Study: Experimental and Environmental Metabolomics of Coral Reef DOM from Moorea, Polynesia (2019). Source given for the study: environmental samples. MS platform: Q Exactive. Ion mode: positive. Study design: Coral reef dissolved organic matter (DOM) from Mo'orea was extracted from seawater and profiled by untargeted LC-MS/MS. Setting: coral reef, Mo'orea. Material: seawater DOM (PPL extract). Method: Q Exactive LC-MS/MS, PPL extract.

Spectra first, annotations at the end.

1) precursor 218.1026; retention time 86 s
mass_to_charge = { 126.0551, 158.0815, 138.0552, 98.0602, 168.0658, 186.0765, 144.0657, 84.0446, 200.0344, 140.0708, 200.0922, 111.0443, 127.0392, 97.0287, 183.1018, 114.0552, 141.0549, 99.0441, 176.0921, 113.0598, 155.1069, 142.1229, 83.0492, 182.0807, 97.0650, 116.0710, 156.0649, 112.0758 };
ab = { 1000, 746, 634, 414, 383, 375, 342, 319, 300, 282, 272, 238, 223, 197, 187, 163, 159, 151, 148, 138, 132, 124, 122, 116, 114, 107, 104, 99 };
assignment = ["C6H8NO2+ (C3H8O3 lost)", "C7H12NO3+ (C2H4O2 lost)", "C7H8NO2+ (C2H8O3 lost)", "C5H8NO+ (C4H8O4 lost)", "C8H10NO3+ (CH6O2 lost)", "C8H12NO4+ (CH4O lost)", "C6H10NO3+ (C3H6O2 lost)", "C4H6NO+ (C5H10O4 lost)", "", "C7H10NO2+ (C2H6O3 lost)", "C9H14NO4+ (H2O lost)", "C6H7O2+ (C3H9NO3 lost)", "C6H7O3+ (C3H9NO2 lost)", "C5H5O2+ (C4H11NO3 lost)", "", "C5H8NO2+ (C4H8O3 lost)", "C7H9O3+ (C2H7NO2 lost)", "C5H7O2+ (C4H9NO3 lost)", "C7H14NO4+ (C2H2O lost)", "C6H9O2+ (C3H7NO3 lost)", "", "", "C5H7O+ (C4H9NO4 lost)", "C9H12NO3+ (2 H2O lost)", "C6H9O+ (C3H7NO4 lost)", "C5H10NO2+ (C4H6O3 lost)", "C7H10NO3+ (C2H6O2 lost)", "C6H10NO+ (C3H6O4 lost)"]
2) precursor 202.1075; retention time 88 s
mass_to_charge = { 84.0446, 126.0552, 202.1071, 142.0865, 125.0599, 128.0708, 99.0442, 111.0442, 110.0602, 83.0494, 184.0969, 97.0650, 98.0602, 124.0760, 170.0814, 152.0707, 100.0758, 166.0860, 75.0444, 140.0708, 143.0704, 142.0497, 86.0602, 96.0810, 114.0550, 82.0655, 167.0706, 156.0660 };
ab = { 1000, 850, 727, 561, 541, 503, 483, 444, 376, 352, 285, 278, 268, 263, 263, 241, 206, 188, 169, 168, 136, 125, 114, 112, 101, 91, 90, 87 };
assignment = ["C4H6NO+ (C5H10O3 lost)", "C6H8NO2+ (C3H8O2 lost)", "precursor", "C7H12NO2+ (C2H4O2 lost)", "C7H9O2+ (C2H7NO2 lost)", "C6H10NO2+ (C3H6O2 lost)", "C5H7O2+ (C4H9NO2 lost)", "C6H7O2+ (C3H9NO2 lost)", "C6H8NO+ (C3H8O3 lost)", "C5H7O+ (C4H9NO3 lost)", "C9H14NO3+ (H2O lost)", "C6H9O+ (C3H7NO3 lost)", "C5H8NO+ (C4H8O3 lost)", "C7H10NO+ (C2H6O3 lost)", "C8H12NO3+ (CH4O lost)", "C8H10NO2+ (CH6O2 lost)", "C5H10NO+ (C4H6O3 lost)", "C9H12NO2+ (2 H2O lost)", "C3H7O2+ (C6H9NO2 lost)", "C7H10NO2+ (C2H6O2 lost)", "C7H11O3+ (C2H5NO lost)", "C6H8NO3+ (C3H8O lost)", "C4H8NO+ (C5H8O3 lost)", "C6H10N+ (C3H6O4 lost)", "C5H8NO2+ (C4H8O2 lost)", "C5H8N+ (C4H8O4 lost)", "C9H11O3+ (H2O + NH3 lost)", "C7H10NO3+ (C2H6O lost)"]
3) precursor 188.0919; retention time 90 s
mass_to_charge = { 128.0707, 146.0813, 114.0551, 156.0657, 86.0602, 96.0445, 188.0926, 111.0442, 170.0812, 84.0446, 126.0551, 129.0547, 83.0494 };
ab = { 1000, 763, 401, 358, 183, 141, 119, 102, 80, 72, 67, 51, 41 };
assignment = ["C6H10NO2+ (C2H4O2 lost)", "C6H12NO3+ (C2H2O lost)", "C5H8NO2+ (C3H6O2 lost)", "C7H10NO3+ (CH4O lost)", "C4H8NO+ (C4H6O3 lost)", "C5H6NO+ (C3H8O3 lost)", "precursor", "C6H7O2+ (C2H7NO2 lost)", "C8H12NO3+ (H2O lost)", "C4H6NO+ (C4H8O3 lost)", "C6H8NO2+ (C2H6O2 lost)", "C6H9O3+ (C2H5NO lost)", "C5H7O+ (C3H7NO3 lost)"]
4) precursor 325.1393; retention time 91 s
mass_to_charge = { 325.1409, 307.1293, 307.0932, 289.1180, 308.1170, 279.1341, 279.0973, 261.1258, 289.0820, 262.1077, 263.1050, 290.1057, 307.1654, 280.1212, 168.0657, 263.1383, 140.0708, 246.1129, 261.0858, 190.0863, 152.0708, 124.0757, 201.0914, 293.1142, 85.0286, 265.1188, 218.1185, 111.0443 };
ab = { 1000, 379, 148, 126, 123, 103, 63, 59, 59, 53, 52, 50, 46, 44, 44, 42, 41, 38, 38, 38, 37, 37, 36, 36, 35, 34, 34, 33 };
assignment = ["precursor", "C15H19N2O5+ (H2O lost)", "", "C15H17N2O4+ (2 H2O lost)", "", "C14H19N2O4+ (CH2O2 lost)", "C13H15N2O5+ (C2H6O lost)", "", "", "C14H16NO4+ (CH5NO2 lost)", "", "", "", "", "C8H10NO3+ (C7H11NO3 lost)", "", "C7H10NO2+ (C8H11NO4 lost)", "C14H16NO3+ (CH5NO3 lost)", "", "C11H12NO2+ (C4H9NO4 lost)", "C8H10NO2+ (C7H11NO4 lost)", "C7H10NO+", "C13H13O2+ (C2H8N2O4 lost)", "C14H17N2O5+ (CH4O lost)", "C4H5O2+", "C13H17N2O4+ (C2H4O2 lost)", "C13H16NO2+ (C2H5NO4 lost)", "C6H7O2+"]
5) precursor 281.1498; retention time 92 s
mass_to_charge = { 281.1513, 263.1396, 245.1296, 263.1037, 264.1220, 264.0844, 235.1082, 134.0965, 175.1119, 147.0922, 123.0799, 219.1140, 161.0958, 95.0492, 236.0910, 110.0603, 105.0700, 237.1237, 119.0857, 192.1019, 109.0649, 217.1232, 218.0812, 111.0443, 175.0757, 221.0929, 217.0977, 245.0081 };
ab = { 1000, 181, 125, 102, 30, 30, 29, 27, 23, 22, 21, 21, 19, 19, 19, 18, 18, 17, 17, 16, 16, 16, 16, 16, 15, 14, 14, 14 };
assignment = ["precursor", "C14H19N2O3+ (H2O lost)", "C14H17N2O2+ (2 H2O lost)", "", "", "", "C12H15N2O3+ (C2H6O lost)", "C9H12N+ (C5H9NO4 lost)", "C12H15O+ (C2H6N2O3 lost)", "C9H11N2+ (C5H10O4 lost)", "C8H11O+ (C6H10N2O3 lost)", "C12H15N2O2+ (C2H6O2 lost)", "C11H13O+ (C3H8N2O3 lost)", "C6H7O+ (C8H14N2O3 lost)", "", "C6H8NO+ (C8H13NO3 lost)", "C8H9+ (C6H12N2O4 lost)", "C12H17N2O3+ (C2H4O lost)", "C9H11+ (C5H10N2O4 lost)", "C11H14NO2+ (C3H7NO2 lost)", "C7H9O+ (C7H12N2O3 lost)", "", "C12H12NO3+ (C2H9NO lost)", "C6H7O2+ (C8H14N2O2 lost)", "C11H11O2+ (C3H10N2O2 lost)", "C11H13N2O3+ (C3H8O lost)", "C12H13N2O2+ (C2H8O2 lost)", ""]
6) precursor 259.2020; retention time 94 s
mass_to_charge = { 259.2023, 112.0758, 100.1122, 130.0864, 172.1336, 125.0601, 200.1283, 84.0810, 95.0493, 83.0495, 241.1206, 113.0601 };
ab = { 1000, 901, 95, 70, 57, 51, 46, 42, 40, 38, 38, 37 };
assignment = ["precursor", "C6H10NO+ (C7H17NO2 lost)", "C6H14N+ (C7H13NO3 lost)", "C6H12NO2+ (C7H15NO lost)", "C9H18NO2+ (C4H9NO lost)", "C7H9O2+ (C6H18N2O lost)", "C10H18NO3+ (C3H9N lost)", "C5H10N+ (C8H17NO3 lost)", "C6H7O+ (C7H20N2O2 lost)", "C5H7O+ (C8H20N2O2 lost)", "", "C6H9O2+ (C7H18N2O lost)"]
7) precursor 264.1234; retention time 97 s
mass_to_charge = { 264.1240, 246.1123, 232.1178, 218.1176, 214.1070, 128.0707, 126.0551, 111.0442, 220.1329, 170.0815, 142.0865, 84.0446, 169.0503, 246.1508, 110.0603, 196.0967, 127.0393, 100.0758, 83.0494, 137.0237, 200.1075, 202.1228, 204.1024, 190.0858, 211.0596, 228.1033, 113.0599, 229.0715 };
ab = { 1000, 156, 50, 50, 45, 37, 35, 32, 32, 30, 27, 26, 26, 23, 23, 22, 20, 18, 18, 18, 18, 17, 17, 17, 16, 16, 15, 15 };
assignment = ["precursor", "C14H16NO3+ (H2O lost)", "", "C13H16NO2+ (CH2O2 lost)", "C10H16NO4+ (C4H2 lost)", "C6H10NO2+ (C8H8O2 lost)", "C6H8NO2+ (C8H10O2 lost)", "C6H7O2+ (C8H11NO2 lost)", "C13H18NO2+ (CO2 lost)", "C8H12NO3+ (C6H6O lost)", "C7H12NO2+ (C7H6O2 lost)", "C4H6NO+ (C10H12O3 lost)", "C8H9O4+ (C6H9N lost)", "", "C6H8NO+ (C8H10O3 lost)", "C10H14NO3+ (C4H4O lost)", "C6H7O3+ (C8H11NO lost)", "C5H10NO+ (C9H8O3 lost)", "C5H7O+ (C9H11NO3 lost)", "C7H5O3+ (C7H13NO lost)", "C13H14NO+ (CH2O2 + H2O lost)", "C13H16NO+ (CH2O3 lost)", "C12H14NO2+ (C2H4O2 lost)", "C11H12NO2+ (C3H6O2 lost)", "", "", "C6H9O2+ (C8H9NO2 lost)", ""]
8) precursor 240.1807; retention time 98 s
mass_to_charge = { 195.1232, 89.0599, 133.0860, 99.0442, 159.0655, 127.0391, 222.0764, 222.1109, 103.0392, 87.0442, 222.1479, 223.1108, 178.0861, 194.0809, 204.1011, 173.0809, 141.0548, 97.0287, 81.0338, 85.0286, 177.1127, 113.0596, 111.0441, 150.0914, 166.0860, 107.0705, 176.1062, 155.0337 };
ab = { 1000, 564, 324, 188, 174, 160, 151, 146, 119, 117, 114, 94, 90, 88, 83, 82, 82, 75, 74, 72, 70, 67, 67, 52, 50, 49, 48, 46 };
assignment = ["C8H19O5+ (C2H7N lost)", "C4H9O2+ (C6H17NO3 lost)", "", "C5H7O2+ (C5H19NO3 lost)", "", "", "", "", "C4H7O3+ (C6H19NO2 lost)", "C4H7O2+ (C6H19NO3 lost)", "", "", "", "", "", "", "", "C5H5O2+ (C5H21NO3 lost)", "C5H5O+ (C5H21NO4 lost)", "C4H5O2+ (C6H21NO3 lost)", "C8H17O4+ (C2H9NO lost)", "C6H9O2+ (C4H17NO3 lost)", "C6H7O2+ (C4H19NO3 lost)", "", "", "C4H11O3+ (C6H15NO2 lost)", "", ""]
9) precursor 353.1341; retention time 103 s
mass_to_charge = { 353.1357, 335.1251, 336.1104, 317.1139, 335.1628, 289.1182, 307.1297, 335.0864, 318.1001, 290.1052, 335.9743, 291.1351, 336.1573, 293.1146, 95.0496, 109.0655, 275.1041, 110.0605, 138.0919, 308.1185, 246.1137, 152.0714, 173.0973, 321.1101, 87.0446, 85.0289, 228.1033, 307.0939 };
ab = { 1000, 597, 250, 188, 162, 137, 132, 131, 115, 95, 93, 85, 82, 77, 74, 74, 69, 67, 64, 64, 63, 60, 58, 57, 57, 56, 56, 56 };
assignment = ["precursor", "C16H19N2O6+ (H2O lost)", "", "C16H17N2O5+ (2 H2O lost)", "", "C15H17N2O4+ (CH2O2 + H2O lost)", "C15H19N2O5+ (CH2O2 lost)", "", "", "", "", "C15H19N2O4+ (CH2O3 lost)", "", "C14H17N2O5+ (C2H4O2 lost)", "C6H7O+", "C7H9O+", "", "C6H8NO+", "C8H12NO+", "", "C14H16NO3+ (C2H5NO4 lost)", "C8H10NO2+", "C12H13O+ (C4H8N2O6 lost)", "", "C4H7O2+", "C4H5O2+", "", "C14H15N2O6+ (C2H6O lost)"]
10) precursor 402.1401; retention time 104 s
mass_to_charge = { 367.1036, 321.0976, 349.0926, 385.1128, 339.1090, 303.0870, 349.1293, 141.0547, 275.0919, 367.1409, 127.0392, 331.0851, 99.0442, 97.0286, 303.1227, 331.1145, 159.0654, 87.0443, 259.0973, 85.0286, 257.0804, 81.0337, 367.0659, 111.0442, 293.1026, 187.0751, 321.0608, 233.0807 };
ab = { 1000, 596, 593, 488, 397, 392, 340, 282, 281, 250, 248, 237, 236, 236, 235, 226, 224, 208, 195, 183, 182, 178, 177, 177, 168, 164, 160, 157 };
assignment = ["C17H19O9+ (H2O + NH3 lost)", "C16H17O7+ (CH7NO3 lost)", "C17H17O8+ (2 H2O + NH3 lost)", "C17H21O10+ (NH3 lost)", "C16H19O8+ (CH5NO2 lost)", "C16H15O6+ (CH9NO4 lost)", "", "C7H9O3+", "C15H15O5+ (C2H9NO5 lost)", "", "C6H7O3+", "", "C5H7O2+", "C5H5O2+", "", "", "C7H11O4+", "C4H7O2+", "C15H15O4+ (C2H9NO6 lost)", "C4H5O2+", "C15H13O4+ (C2H11NO6 lost)", "C5H5O+", "", "C6H7O2+", "C15H17O6+ (C2H7NO4 lost)", "C12H11O2+", "C15H13O8+ (C2H11NO2 lost)", "C13H13O4+ (C4H11NO6 lost)"]
11) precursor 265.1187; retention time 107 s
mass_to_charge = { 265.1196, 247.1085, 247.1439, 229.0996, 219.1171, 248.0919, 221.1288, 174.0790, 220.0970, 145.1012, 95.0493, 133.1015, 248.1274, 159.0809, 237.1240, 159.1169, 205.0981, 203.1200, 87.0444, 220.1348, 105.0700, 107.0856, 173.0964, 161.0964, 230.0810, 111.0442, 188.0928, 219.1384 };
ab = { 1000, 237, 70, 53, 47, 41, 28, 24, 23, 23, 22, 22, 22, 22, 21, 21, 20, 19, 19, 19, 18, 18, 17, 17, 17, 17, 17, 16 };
assignment = ["precursor", "C13H15N2O3+ (H2O lost)", "", "", "", "C13H14NO4+ (NH3 lost)", "C12H17N2O2+ (CO2 lost)", "C10H10N2O+•", "C12H14NO3+ (CH3NO lost)", "C11H13+ (C2H4N2O4 lost)", "C6H7O+ (C7H10N2O3 lost)", "C10H13+ (C3H4N2O4 lost)", "", "C11H11O+ (C2H6N2O3 lost)", "C12H17N2O3+ (CO lost)", "C12H15+ (CH2N2O4 lost)", "C11H13N2O2+ (C2H4O2 lost)", "", "C4H7O2+ (C9H10N2O2 lost)", "", "C8H9+ (C5H8N2O4 lost)", "C8H11+ (C5H6N2O4 lost)", "C12H13O+ (CH4N2O3 lost)", "C11H13O+ (C2H4N2O3 lost)", "C13H12NO3+ (H2O + NH3 lost)", "C6H7O2+ (C7H10N2O2 lost)", "C8H14NO4+ (C5H3N lost)", ""]
12) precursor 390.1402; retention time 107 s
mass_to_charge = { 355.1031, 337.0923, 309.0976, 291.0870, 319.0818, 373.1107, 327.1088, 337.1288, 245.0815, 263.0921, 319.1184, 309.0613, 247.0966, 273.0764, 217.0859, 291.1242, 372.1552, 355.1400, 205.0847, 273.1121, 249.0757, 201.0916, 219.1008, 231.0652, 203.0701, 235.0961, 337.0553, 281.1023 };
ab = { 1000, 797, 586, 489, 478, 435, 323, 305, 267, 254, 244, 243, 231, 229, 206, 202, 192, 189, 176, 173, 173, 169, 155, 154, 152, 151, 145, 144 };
assignment = ["C16H19O9+ (H2O + NH3 lost)", "C16H17O8+ (2 H2O + NH3 lost)", "C15H17O7+ (CH7NO3 lost)", "C15H15O6+ (CH9NO4 lost)", "C16H15O7+ (H9NO3 lost)", "", "C15H19O8+ (CH5NO2 lost)", "", "C14H13O4+ (C2H11NO6 lost)", "C14H15O5+ (C2H9NO5 lost)", "", "C14H13O8+ (C2H11NO2 lost)", "C14H15O4+ (C2H9NO6 lost)", "C15H13O5+ (CH11NO5 lost)", "C13H13O3+ (C3H11NO7 lost)", "", "", "", "", "", "C13H13O5+ (C3H11NO5 lost)", "C13H13O2+ (C3H11NO8 lost)", "", "C13H11O4+ (C3H13NO6 lost)", "C12H11O3+ (C4H13NO7 lost)", "C13H15O4+ (C3H9NO6 lost)", "", "C14H17O6+ (C2H7NO4 lost)"]
13) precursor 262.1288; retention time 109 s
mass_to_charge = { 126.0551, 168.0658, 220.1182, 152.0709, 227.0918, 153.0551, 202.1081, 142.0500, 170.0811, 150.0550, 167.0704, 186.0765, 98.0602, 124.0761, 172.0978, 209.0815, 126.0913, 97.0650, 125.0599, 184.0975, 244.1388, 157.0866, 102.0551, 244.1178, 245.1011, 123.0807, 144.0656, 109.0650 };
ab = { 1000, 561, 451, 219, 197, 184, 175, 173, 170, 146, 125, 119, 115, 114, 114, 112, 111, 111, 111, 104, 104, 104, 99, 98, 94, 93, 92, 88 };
assignment = ["C6H8NO2+ (C5H12O4 lost)", "C8H10NO3+ (C3H10O3 lost)", "C9H18NO5+ (C2H2O lost)", "C8H10NO2+ (C3H10O4 lost)", "C11H15O5+ (H2O + NH3 lost)", "C8H9O3+ (C3H11NO3 lost)", "C9H16NO4+ (C2H4O2 lost)", "C6H8NO3+ (C5H12O3 lost)", "C8H12NO3+ (C3H8O3 lost)", "C8H8NO2+ (C3H12O4 lost)", "C9H11O3+ (C2H9NO3 lost)", "C8H12NO4+ (C3H8O2 lost)", "C5H8NO+ (C6H12O5 lost)", "C7H10NO+ (C4H10O5 lost)", "C8H14NO3+ (C3H6O3 lost)", "C11H13O4+ (2 H2O + NH3 lost)", "C7H12NO+ (C4H8O5 lost)", "C6H9O+ (C5H11NO5 lost)", "C7H9O2+ (C4H11NO4 lost)", "C9H14NO3+ (C2H6O3 lost)", "", "C8H13O3+ (C3H7NO3 lost)", "C4H8NO2+ (C7H12O4 lost)", "C11H18NO5+ (H2O lost)", "", "C8H11O+ (C3H9NO5 lost)", "C6H10NO3+ (C5H10O3 lost)", "C7H9O+ (C4H11NO5 lost)"]
14) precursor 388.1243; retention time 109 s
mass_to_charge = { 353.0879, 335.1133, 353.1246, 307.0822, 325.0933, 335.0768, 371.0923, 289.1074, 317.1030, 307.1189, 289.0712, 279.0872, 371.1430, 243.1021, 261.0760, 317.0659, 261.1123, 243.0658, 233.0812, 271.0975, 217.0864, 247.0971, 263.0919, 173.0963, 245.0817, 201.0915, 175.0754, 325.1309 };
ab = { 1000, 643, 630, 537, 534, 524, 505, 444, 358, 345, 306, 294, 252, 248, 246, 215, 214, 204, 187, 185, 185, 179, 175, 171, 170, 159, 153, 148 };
assignment = ["C16H17O9+ (H2O + NH3 lost)", "", "", "C15H15O7+ (CH7NO3 lost)", "C15H17O8+ (CH5NO2 lost)", "C16H15O8+ (2 H2O + NH3 lost)", "", "", "", "", "C15H13O6+ (CH9NO4 lost)", "C14H15O6+ (C2H7NO4 lost)", "", "C15H15O3+ (CH7NO7 lost)", "C14H13O5+ (C2H9NO5 lost)", "C16H13O7+ (H9NO3 lost)", "C15H17O4+ (CH5NO6 lost)", "C14H11O4+ (C2H11NO6 lost)", "C13H13O4+ (C3H9NO6 lost)", "", "C13H13O3+ (C3H9NO7 lost)", "C14H15O4+ (C2H7NO6 lost)", "C14H15O5+ (C2H7NO5 lost)", "C12H13O+", "C14H13O4+ (C2H9NO6 lost)", "C13H13O2+ (C3H9NO8 lost)", "C11H11O2+", ""]
15) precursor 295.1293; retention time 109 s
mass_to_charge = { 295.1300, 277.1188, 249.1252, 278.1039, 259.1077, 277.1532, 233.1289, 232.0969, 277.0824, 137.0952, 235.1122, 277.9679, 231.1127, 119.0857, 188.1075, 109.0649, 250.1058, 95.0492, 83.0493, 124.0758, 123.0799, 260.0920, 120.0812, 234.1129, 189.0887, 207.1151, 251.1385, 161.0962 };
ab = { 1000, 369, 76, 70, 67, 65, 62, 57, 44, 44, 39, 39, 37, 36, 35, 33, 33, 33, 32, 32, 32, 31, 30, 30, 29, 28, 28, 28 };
assignment = ["precursor", "C14H17N2O4+ (H2O lost)", "", "", "C14H15N2O3+ (2 H2O lost)", "", "C13H17N2O2+ (CH2O3 lost)", "C13H14NO3+ (CH5NO2 lost)", "", "", "", "", "C13H15N2O2+ (CH2O2 + H2O lost)", "C9H11+ (C5H8N2O5 lost)", "C12H14NO+ (C2H5NO4 lost)", "C7H9O+ (C7H10N2O4 lost)", "", "C6H7O+", "C5H7O+", "C7H10NO+ (C7H9NO4 lost)", "C8H11O+ (C6H8N2O4 lost)", "C14H14NO4+ (H2O + NH3 lost)", "C8H10N+ (C6H9NO5 lost)", "C13H16NO3+ (CH3NO2 lost)", "", "", "C13H19N2O3+ (CO2 lost)", "C11H13O+ (C3H6N2O4 lost)"]
16) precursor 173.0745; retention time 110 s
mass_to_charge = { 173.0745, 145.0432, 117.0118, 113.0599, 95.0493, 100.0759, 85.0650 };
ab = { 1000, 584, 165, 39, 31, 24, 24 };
assignment = ["precursor", "C5H9N2OS+ (C2H4 lost)", "C3H5N2OS+ (C4H8 lost)", "", "C6H7O+ (CH6N2S lost)", "C5H10NO+ (C2H3NS lost)", "C5H9O+ (C2H4N2S lost)"]
17) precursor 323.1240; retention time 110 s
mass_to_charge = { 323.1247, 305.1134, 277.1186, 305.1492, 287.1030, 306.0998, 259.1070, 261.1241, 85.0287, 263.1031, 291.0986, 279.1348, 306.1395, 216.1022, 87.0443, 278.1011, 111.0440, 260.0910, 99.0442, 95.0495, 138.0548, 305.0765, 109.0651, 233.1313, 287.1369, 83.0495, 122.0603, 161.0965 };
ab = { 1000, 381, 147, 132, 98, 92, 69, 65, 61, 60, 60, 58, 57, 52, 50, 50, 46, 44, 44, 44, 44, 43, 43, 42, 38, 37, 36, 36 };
assignment = ["precursor", "C15H17N2O5+ (H2O lost)", "C14H17N2O4+ (CH2O2 lost)", "", "C15H15N2O4+ (2 H2O lost)", "", "", "C14H17N2O3+ (CH2O3 lost)", "C4H5O2+", "C13H15N2O4+ (C2H4O2 lost)", "C14H15N2O5+ (CH4O lost)", "C14H19N2O4+ (CO2 lost)", "", "C13H14NO2+ (C2H5NO4 lost)", "C4H7O2+", "", "C6H7O2+", "", "C5H7O2+", "C6H7O+", "C7H8NO2+ (C8H11NO4 lost)", "", "C7H9O+", "", "", "C5H7O+", "C7H8NO+", "C11H13O+ (C4H6N2O5 lost)"]
18) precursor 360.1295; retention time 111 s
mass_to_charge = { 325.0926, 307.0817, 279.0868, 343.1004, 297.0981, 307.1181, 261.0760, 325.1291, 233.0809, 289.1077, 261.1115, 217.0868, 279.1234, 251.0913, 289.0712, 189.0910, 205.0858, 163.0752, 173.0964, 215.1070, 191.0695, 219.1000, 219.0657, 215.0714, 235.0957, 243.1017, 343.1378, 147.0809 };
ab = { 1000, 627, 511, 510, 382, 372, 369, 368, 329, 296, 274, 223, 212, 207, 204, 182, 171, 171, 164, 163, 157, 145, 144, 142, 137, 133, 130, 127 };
assignment = ["C15H17O8+ (H2O + NH3 lost)", "C15H15O7+ (2 H2O + NH3 lost)", "C14H15O6+ (CH7NO3 lost)", "", "C14H17O7+ (CH5NO2 lost)", "", "C14H13O5+ (CH9NO4 lost)", "", "C13H13O4+ (C2H9NO5 lost)", "", "", "C13H13O3+ (C2H9NO6 lost)", "", "C13H15O5+ (C2H7NO4 lost)", "C15H13O6+ (H9NO3 lost)", "C12H13O2+ (C3H9NO7 lost)", "C12H13O3+ (C3H9NO6 lost)", "C10H11O2+ (C5H11NO7 lost)", "C12H13O+ (C3H9NO8 lost)", "C14H15O2+ (CH7NO7 lost)", "", "", "C12H11O4+ (C3H11NO5 lost)", "C13H11O3+ (C2H11NO6 lost)", "", "", "", "C10H11O+"]
19) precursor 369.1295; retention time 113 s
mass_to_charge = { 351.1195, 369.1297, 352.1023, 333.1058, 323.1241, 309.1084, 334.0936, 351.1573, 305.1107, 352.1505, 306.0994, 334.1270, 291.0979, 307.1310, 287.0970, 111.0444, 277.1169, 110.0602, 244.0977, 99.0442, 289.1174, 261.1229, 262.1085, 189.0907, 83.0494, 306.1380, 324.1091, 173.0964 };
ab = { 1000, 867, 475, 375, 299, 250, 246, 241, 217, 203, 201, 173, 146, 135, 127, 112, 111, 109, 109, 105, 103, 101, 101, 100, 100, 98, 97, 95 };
assignment = ["C16H19N2O7+ (H2O lost)", "precursor", "C16H18NO8+ (NH3 lost)", "", "C15H19N2O6+ (CH2O2 lost)", "C14H17N2O6+ (C2H4O2 lost)", "C16H16NO7+ (H2O + NH3 lost)", "", "C12H19NO8+•", "", "", "", "C14H15N2O5+ (C2H6O3 lost)", "", "", "C6H7O2+", "", "C6H8NO+", "C14H14NO3+ (C2H7NO5 lost)", "C5H7O2+", "", "C14H17N2O3+ (C2H4O5 lost)", "C14H16NO4+ (C2H5NO4 lost)", "C12H13O2+ (C4H8N2O6 lost)", "C5H7O+", "", "C15H18NO7+ (CH3NO lost)", "C12H13O+ (C4H8N2O7 lost)"]
20) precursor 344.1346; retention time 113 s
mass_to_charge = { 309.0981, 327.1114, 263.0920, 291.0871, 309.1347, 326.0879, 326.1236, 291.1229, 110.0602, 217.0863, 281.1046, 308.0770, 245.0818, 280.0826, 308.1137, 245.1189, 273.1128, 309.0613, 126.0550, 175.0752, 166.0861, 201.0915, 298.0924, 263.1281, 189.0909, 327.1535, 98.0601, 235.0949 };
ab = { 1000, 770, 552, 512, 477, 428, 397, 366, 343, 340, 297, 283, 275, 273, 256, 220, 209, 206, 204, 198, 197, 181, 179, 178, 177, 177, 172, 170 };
assignment = ["C15H17O7+ (H2O + NH3 lost)", "", "C14H15O5+ (CH7NO3 lost)", "C15H15O6+ (2 H2O + NH3 lost)", "", "", "C15H20NO7+ (H2O lost)", "", "", "C13H13O3+ (C2H9NO5 lost)", "", "", "C14H13O4+ (CH9NO4 lost)", "C13H14NO6+ (C2H8O2 lost)", "C15H18NO6+ (2 H2O lost)", "", "", "", "", "C11H11O2+ (C4H11NO6 lost)", "C9H12NO2+ (C6H10O6 lost)", "C13H13O2+ (C2H9NO6 lost)", "C13H16NO7+ (C2H6O lost)", "", "C12H13O2+ (C3H9NO6 lost)", "", "", ""]
21) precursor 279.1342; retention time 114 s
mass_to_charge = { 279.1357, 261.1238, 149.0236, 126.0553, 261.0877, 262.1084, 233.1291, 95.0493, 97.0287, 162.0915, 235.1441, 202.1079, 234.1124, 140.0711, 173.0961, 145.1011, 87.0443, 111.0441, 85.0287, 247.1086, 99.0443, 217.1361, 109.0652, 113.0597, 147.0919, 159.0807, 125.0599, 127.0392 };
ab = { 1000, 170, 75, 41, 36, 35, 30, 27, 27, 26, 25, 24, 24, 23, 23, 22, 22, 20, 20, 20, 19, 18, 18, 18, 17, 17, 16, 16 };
assignment = ["precursor", "C14H17N2O3+ (H2O lost)", "C8H5O3+ (C6H14N2O lost)", "C6H8NO2+ (C8H11NO2 lost)", "", "C14H16NO4+ (NH3 lost)", "C13H17N2O2+ (CH2O2 lost)", "C6H7O+ (C8H12N2O3 lost)", "C5H5O2+ (C9H14N2O2 lost)", "C10H12NO+ (C4H7NO3 lost)", "C13H19N2O2+ (CO2 lost)", "C9H16NO4+ (C5H3N lost)", "C13H16NO3+ (CH3NO lost)", "C7H10NO2+ (C7H9NO2 lost)", "C12H13O+ (C2H6N2O3 lost)", "C11H13+ (C3H6N2O4 lost)", "C4H7O2+ (C10H12N2O2 lost)", "C6H7O2+ (C8H12N2O2 lost)", "C4H5O2+ (C10H14N2O2 lost)", "C13H15N2O3+ (CH4O lost)", "C5H7O2+ (C9H12N2O2 lost)", "", "C7H9O+ (C7H10N2O3 lost)", "C6H9O2+ (C8H10N2O2 lost)", "C9H11N2+ (C5H8O4 lost)", "C11H11O+ (C3H8N2O3 lost)", "C7H9O2+ (C7H10N2O2 lost)", "C6H7O3+ (C8H12N2O lost)"]
22) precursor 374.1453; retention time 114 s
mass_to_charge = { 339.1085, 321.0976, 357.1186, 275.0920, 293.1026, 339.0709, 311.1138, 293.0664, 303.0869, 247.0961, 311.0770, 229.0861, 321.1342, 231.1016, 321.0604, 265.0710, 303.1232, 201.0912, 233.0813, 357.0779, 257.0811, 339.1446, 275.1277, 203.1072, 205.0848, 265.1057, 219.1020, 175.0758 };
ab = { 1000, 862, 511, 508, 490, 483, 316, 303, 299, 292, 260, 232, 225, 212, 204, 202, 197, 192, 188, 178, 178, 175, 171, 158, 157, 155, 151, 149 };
assignment = ["C16H19O8+ (H2O + NH3 lost)", "C16H17O7+ (2 H2O + NH3 lost)", "C16H21O9+ (NH3 lost)", "C15H15O5+ (CH9NO4 lost)", "C15H17O6+ (CH7NO3 lost)", "", "C15H19O7+ (CH5NO2 lost)", "C14H13O7+ (C2H11NO2 lost)", "C16H15O6+ (H9NO3 lost)", "C14H15O4+ (C2H9NO5 lost)", "C14H15O8+ (C2H9NO lost)", "C14H13O3+ (C2H11NO6 lost)", "", "C14H15O3+ (C2H9NO6 lost)", "", "C13H13O6+ (C3H11NO3 lost)", "", "C13H13O2+ (C3H11NO7 lost)", "C13H13O4+ (C3H11NO5 lost)", "", "C15H13O4+ (CH11NO5 lost)", "", "", "C13H15O2+ (C3H9NO7 lost)", "", "", "C13H15O3+ (C3H9NO6 lost)", "C11H11O2+ (C5H13NO7 lost)"]

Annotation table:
1 (218.1026): Composition C9H16NO5+; not identified further.
2 (202.1075): Composition C9H16NO4+; not identified further.
3 (188.0919): Composition C8H14NO4+; not identified further. Class: Organooxygen compounds.
4 (325.1393): Composition C15H21N2O6+; not identified further.
5 (281.1498): Composition C14H21N2O4+; not identified further.
6 (259.2020): Composition C13H27N2O3+; not identified further.
7 (264.1234): Composition C14H18NO4+; not identified further.
8 (240.1807): C10H26NO5+; most likely C10H22O5 as [M+NH4]+. No structure assigned.
9 (353.1341): Composition C16H21N2O7+; not identified further.
10 (402.1401): C17H24NO10+; most likely C17H20O10 as [M+NH4]+. No structure assigned.
11 (265.1187): Composition C13H17N2O4+; not identified further.
12 (390.1402): C16H24NO10+; most likely C16H20O10 as [M+NH4]+. No structure assigned.
13 (262.1288): Composition C11H20NO6+; not identified further.
14 (388.1243): C16H22NO10+; most likely C16H18O10 as [M+NH4]+. No structure assigned.
15 (295.1293): Composition C14H19N2O5+; not identified further.
16 (173.0745): C7H13N2OS+; most likely C7H12N2OS as [M+H]+. No structure assigned.
17 (323.1240): Composition C15H19N2O6+; not identified further.
18 (360.1295): Composition C15H22NO9+; not identified further.
19 (369.1295): Composition C16H21N2O8+; not identified further.
20 (344.1346): Composition C15H22NO8+; not identified further.
21 (279.1342): Composition C14H19N2O4+; not identified further.
22 (374.1453): C16H24NO9+; most likely C16H20O9 as [M+NH4]+. No structure assigned.
